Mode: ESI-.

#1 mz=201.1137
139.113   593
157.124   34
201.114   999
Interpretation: Likely formula C10H18O4 ([M-H]-, ion C10H17O4-). Likely class: Fatty Acyls. (p = 1.00).
Peaks:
201.114 C10H17O4- precursor
157.124 C9H17O2- loss of CO2
139.113 C9H15O- loss of CH2O3

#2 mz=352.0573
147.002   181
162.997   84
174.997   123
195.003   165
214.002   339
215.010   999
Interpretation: [M-H]- of 4'-O-Demethyl pantoprazole sulfide (C15H13F2N3O3S); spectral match. FC(F)Oc1ccc2nc(SCc3[nH]ccc(=O)c3OC)[nH]c2c1. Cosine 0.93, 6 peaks.
Peaks:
215.010 C8H5F2N2OS-
214.002 C8H4F2N2OS-•
195.003 C8H4FN2OS-

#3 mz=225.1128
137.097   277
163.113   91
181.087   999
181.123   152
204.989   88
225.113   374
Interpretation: Likely formula C12H18O4 ([M-H]-, ion C12H17O4-). (p = 0.96).
Peaks:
225.113 C12H17O4- precursor
181.123 C11H17O2- loss of CO2
181.087 C10H13O3- loss of C2H4O
163.113 C11H15O- loss of CH2O3
137.097 C9H13O- loss of C3H4O3

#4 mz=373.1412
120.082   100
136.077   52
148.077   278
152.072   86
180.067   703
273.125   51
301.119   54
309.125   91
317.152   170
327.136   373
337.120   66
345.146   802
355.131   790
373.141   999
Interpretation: Ion formula C19H21N2O6-; adduct and structure open. (p = 1.00).
Peaks:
373.141 C19H21N2O6- precursor
355.131 C19H19N2O5- loss of H2O
345.146 C18H21N2O5- loss of CO
337.120 C19H17N2O4- loss of 2 H2O
327.136 C18H19N2O4- loss of CH2O2
317.152 C17H21N2O4- loss of C2O2
309.125 C18H17N2O3- loss of CH2O2 + H2O
301.119 C16H17N2O4- loss of C3H4O2
273.125 C15H17N2O3-
180.067 C9H10NO3-
152.072 C8H10NO2-
148.077 C9H10NO-
136.077 C8H10NO-
120.082 C8H10N-

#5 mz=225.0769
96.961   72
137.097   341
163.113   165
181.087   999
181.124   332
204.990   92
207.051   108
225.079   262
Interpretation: Likely formula C11H14O5 ([M-H]-, ion C11H13O5-). (p = 0.94).
Chance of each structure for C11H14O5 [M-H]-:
0.09 3-(3-methylfuran-2,5-diyl)-dipropionic acid, Cc1cc(CCC(=O)O)oc1CCC(=O)O
0.08 CC1(C)C(=O)C2(C(=O)O)CCC1(C(=O)O)C2
0.03 CCCCC1=C(CCC(=O)O)C(=O)OC1=O (in silico)
0.80 none of these
Peaks:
225.079 C11H13O5- precursor
181.087 C10H13O3- loss of CO2
137.097 C9H13O- loss of C2O4

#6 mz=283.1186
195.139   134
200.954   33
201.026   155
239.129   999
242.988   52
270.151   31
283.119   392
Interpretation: Likely formula C14H20O6 ([M-H]-, ion C14H19O6-). (p = 0.96).
Peaks:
283.119 C14H19O6- precursor
239.129 C13H19O4- loss of CO2
195.139 C12H19O2- loss of C2O4

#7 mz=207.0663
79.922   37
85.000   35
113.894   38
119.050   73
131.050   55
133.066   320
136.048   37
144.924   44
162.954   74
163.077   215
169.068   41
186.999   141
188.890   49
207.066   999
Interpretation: Likely formula C11H12O4 ([M-H]-, ion C11H11O4-). (p = 0.99).
Peaks:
207.066 C11H11O4- precursor
163.077 C10H11O2- loss of CO2
133.066 C9H9O- loss of C2H2O3
131.050 C9H7O- loss of C2H4O3
119.050 C8H7O- loss of C3H4O3

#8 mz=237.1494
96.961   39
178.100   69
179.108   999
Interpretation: Likely formula C14H22O3 ([M-H]-, ion C14H21O3-). (p = 0.84).
Peaks:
179.108 C11H15O2- loss of C3H6O

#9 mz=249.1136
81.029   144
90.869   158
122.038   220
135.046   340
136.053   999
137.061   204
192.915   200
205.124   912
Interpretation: Ion formula C14H17O4-; adduct and structure open. (p = 0.99).
Peaks:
205.124 C13H17O2- loss of CO2
137.061 C8H9O2-
136.053 C8H8O2-•
135.046 C8H7O2-
122.038 C7H6O2-•

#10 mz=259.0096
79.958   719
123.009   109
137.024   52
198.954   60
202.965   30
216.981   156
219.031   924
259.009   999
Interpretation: Unassigned.

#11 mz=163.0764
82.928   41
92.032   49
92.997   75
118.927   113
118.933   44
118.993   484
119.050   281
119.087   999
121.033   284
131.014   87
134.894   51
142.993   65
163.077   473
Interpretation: Likely formula C10H12O2 ([M-H]-, ion C10H11O2-). (p = 1.00).
Peaks:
163.077 C10H11O2- precursor
119.087 C9H11- loss of CO2
119.050 C8H7O- loss of C2H4O

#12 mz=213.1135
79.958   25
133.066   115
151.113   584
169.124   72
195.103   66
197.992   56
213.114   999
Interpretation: Likely formula C11H18O4 ([M-H]-, ion C11H17O4-). Likely class: Fatty Acyls. (p = 0.98).
Peaks:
213.114 C11H17O4- precursor
195.103 C11H15O3- loss of H2O
169.124 C10H17O2- loss of CO2
151.113 C10H15O- loss of CH2O3
133.066 C9H9O- loss of C2H8O3

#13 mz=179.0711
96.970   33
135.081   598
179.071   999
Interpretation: Likely formula C10H12O3 ([M-H]-, ion C10H11O3-). (p = 0.96).
Peaks:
179.071 C10H11O3- precursor
135.081 C9H11O- loss of CO2

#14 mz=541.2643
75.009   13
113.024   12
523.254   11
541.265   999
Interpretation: Ion formula C27H41O11-; adduct and structure open. (p = 0.99).
Peaks:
541.265 C27H41O11- precursor
523.254 C27H39O10- loss of H2O
113.024 C5H5O3-
75.009 C2H3O3-

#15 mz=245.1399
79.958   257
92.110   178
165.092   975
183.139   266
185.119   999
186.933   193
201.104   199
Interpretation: Ion formula C12H21O5-; adduct and structure open. (p = 0.94).
Peaks:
185.119 C10H17O3- loss of C2H4O2
183.139 C11H19O2- loss of CH2O3
165.092 C10H13O2- loss of C2H8O3

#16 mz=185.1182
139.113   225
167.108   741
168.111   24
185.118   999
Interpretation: Ion formula C10H17O3-; adduct and structure open. (p = 1.00).
Peaks:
185.118 C10H17O3- precursor
167.108 C10H15O2- loss of H2O
139.113 C9H15O- loss of CH2O2

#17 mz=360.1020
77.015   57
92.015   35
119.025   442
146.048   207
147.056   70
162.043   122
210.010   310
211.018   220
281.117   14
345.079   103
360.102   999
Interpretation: [M-H]- of C17H19N3O4S: Omeprazole sulfone, COc1ccc2nc(S(=O)(=O)Cc3ncc(C)c(OC)c3C)[nH]c2c1. (p = 0.91).
Chance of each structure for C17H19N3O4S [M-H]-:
0.91 Omeprazole sulfone, COc1ccc2nc(S(=O)(=O)Cc3ncc(C)c(OC)c3C)[nH]c2c1
0.06 COc1ccc2[nH]c(S(=O)Cc3ncc(C)c(OC)c3C)nc2c1O
0.03 none of these
Peaks:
360.102 C17H18N3O4S- precursor
345.079 C16H15N3O4S-•
210.010 C8H6N2O3S-•
162.043 C8H6N2O2-•
147.056 C8H7N2O-
146.048 C8H6N2O-•
77.015 C4HN2-

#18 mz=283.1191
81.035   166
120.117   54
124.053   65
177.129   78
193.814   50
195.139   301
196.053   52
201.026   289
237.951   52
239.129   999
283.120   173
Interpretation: Likely formula C14H20O6 ([M-H]-, ion C14H19O6-). (p = 0.92).
Peaks:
283.120 C14H19O6- precursor
239.129 C13H19O4- loss of CO2
195.139 C12H19O2- loss of C2O4
177.129 C12H17O-
81.035 C5H5O-

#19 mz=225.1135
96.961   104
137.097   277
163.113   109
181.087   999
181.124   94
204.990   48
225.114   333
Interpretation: Likely formula C12H18O4 ([M-H]-, ion C12H17O4-). (p = 0.96).
Peaks:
225.114 C12H17O4- precursor
181.124 C11H17O2- loss of CO2
181.087 C10H13O3- loss of C2H4O
163.113 C11H15O- loss of CH2O3
137.097 C9H13O- loss of C3H4O3

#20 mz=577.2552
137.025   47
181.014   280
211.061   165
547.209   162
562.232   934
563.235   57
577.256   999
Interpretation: [M-H]- of C32H38N2O8: Deserpidine, COC(=O)C1C2CC3c4[nH]c5ccccc5c4CCN3CC2CC(OC(=O)c2cc(OC)c(OC)c(OC)c2)C1OC. Likely class: Corynanthean-type alkaloids. (p = 0.97).
Chance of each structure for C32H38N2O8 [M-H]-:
0.97 Deserpidine, COC(=O)C1C2CC3c4[nH]c5ccccc5c4CCN3CC2CC(OC(=O)c2cc(OC)c(OC)c(OC)c2)C1OC
0.03 none of these
Peaks:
577.256 C32H37N2O8- precursor
562.232 C31H34N2O8-•
547.209 C30H31N2O8- loss of C2H6
211.061 C10H11O5-
181.014 C8H5O5-
137.025 C7H5O3-

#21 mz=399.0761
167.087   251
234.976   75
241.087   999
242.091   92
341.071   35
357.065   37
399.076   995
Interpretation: No confident match or formula.

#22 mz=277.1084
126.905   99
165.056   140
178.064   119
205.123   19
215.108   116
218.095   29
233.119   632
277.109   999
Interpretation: Likely formula C15H18O5 ([M-H]-, ion C15H17O5-). (p = 0.98).
Peaks:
277.109 C15H17O5- precursor
233.119 C14H17O3- loss of CO2
215.108 C14H15O2- loss of CH2O3
178.064 C10H10O3-•
165.056 C9H9O3-

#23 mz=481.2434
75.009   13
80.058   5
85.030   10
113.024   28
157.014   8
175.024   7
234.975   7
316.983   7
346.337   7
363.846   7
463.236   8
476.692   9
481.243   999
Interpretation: Likely formula C25H38O9 ([M-H]-, ion C25H37O9-). (p = 0.98).
Chance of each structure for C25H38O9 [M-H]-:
0.10 CC12CCC3C(CCC4CC(OC5OC(C(=O)O)C(O)C(O)C5O)CC(O)C43C)C1CCC2=O
0.08 11-beta-hydroxyandrosterone-3-glucuronide, CC12CC(O)C3C(CCC4CC(OC5OC(C(=O)O)C(O)C(O)C5O)CCC43C)C1CCC2=O
0.82 none of these
Peaks:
481.243 C25H37O9- precursor
175.024 C6H7O6-
157.014 C6H5O5-
113.024 C5H5O3-
85.030 C4H5O2-
75.009 C2H3O3-

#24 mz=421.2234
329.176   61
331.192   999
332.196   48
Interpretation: Hydrocortisone, C21H30O5, [M+CH3COO]-, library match (level 2). SMILES CC12CCC(=O)C=C1CCC1C2C(O)CC2(C)C1CCC2(O)C(=O)CO.
Peaks:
331.192 C20H27O4- loss of C3H6O3

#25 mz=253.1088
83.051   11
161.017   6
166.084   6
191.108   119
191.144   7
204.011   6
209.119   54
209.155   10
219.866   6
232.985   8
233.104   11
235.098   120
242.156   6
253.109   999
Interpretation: Likely formula C13H18O5 ([M-H]-, ion C13H17O5-). (p = 0.95).
Peaks:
253.109 C13H17O5- precursor
235.098 C13H15O4- loss of H2O
209.119 C12H17O3- loss of CO2
191.108 C12H15O2- loss of CH2O3
83.051 C5H7O-

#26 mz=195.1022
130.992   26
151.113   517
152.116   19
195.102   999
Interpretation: Likely formula C11H16O3 ([M-H]-, ion C11H15O3-). (p = 0.92).
Peaks:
195.102 C11H15O3- precursor
151.113 C10H15O- loss of CO2

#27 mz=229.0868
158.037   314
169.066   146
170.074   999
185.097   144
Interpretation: Ion formula C14H13O3-; adduct and structure open. (p = 1.00).
Peaks:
185.097 C13H13O- loss of CO2
170.074 C12H10O-•
169.066 C12H9O- loss of C2H4O2
158.037 C10H6O2-•

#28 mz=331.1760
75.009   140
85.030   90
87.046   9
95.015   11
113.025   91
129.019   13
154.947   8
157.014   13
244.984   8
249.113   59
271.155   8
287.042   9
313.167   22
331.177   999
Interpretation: Likely formula C16H28O7 ([M-H]-, ion C16H27O7-). (p = 0.93).
Chance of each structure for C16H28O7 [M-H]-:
0.35 CC1CCC(C(C)C)C(OC2OC(C(=O)O)C(O)C(O)C2O)C1
0.65 none of these
Peaks:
331.177 C16H27O7- precursor
313.167 C16H25O6- loss of H2O
271.155 C14H23O5- loss of C2H4O2
249.113 C14H17O4- loss of C2H10O3
157.014 C6H5O5-
129.019 C5H5O4-
113.025 C5H5O3-
87.046 C4H7O2-
85.030 C4H5O2-
75.009 C2H3O3-

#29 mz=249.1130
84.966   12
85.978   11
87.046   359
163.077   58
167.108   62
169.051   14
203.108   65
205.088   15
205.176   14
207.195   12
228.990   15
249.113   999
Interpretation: Ion formula C14H17O4-; adduct and structure open. (p = 0.96).
Peaks:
249.113 C14H17O4- precursor
205.088 C12H13O3- loss of C2H4O
203.108 C13H15O2- loss of CH2O2
169.051 C8H9O4- loss of C6H8
167.108 C10H15O2- loss of C4H2O2
163.077 C10H11O2- loss of C4H6O2
87.046 C4H7O2-

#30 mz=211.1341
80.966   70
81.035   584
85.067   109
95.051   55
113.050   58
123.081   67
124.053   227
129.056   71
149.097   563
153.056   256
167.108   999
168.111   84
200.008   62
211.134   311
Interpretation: Ion formula C12H19O3-; adduct and structure open. (p = 1.00).
Peaks:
211.134 C12H19O3- precursor
167.108 C10H15O2- loss of C2H4O
153.056 C8H9O3- loss of C4H10
149.097 C10H13O- loss of C2H6O2
129.056 C6H9O3- loss of C6H10
124.053 C7H8O2-•
123.081 C8H11O- loss of C4H8O2
95.051 C6H7O-
85.067 C5H9O-
81.035 C5H5O-

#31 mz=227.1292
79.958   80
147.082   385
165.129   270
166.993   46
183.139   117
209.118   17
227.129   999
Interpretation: Likely formula C12H20O4 ([M-H]-, ion C12H19O4-). (p = 0.95).
Peaks:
227.129 C12H19O4- precursor
209.118 C12H17O3- loss of H2O
183.139 C11H19O2- loss of CO2
165.129 C11H17O- loss of CH2O3
147.082 C10H11O- loss of C2H8O3

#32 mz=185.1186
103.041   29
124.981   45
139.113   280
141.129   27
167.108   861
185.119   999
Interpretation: Ion formula C10H17O3-; adduct and structure open. (p = 1.00).
Peaks:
185.119 C10H17O3- precursor
167.108 C10H15O2- loss of H2O
139.113 C9H15O- loss of CH2O2

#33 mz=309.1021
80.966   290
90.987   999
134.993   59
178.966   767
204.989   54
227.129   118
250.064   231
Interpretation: Likely formula C12H22O7S ([M-H]-, ion C12H21O7S-). (p = 0.97).
Chance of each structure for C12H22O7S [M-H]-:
0.16 4-(2-ethylhexoxy)-4-oxo-2-sulfobutanoic acid, CCCCC(CC)COC(=O)CC(C(=O)O)S(=O)(=O)O
0.12 4-(2-ethylhexoxy)-4-oxo-3-sulfobutanoic acid, CCCCC(CC)COC(=O)C(CC(=O)O)S(=O)(=O)O
0.08 4-octoxy-4-oxo-3-sulfobutanoic acid, CCCCCCCCOC(=O)C(CC(=O)O)S(=O)(=O)O
0.05 4-octan-2-yloxy-4-oxo-3-sulfobutanoic acid, CCCCCCC(C)OC(=O)C(CC(=O)O)S(=O)(=O)O
0.59 none of these
Peaks:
227.129 C12H19O4- loss of H2O3S
178.966 C4H3O6S-
134.993 C3H3O6-
90.987 C2H3O2S-
80.966 HO3S-
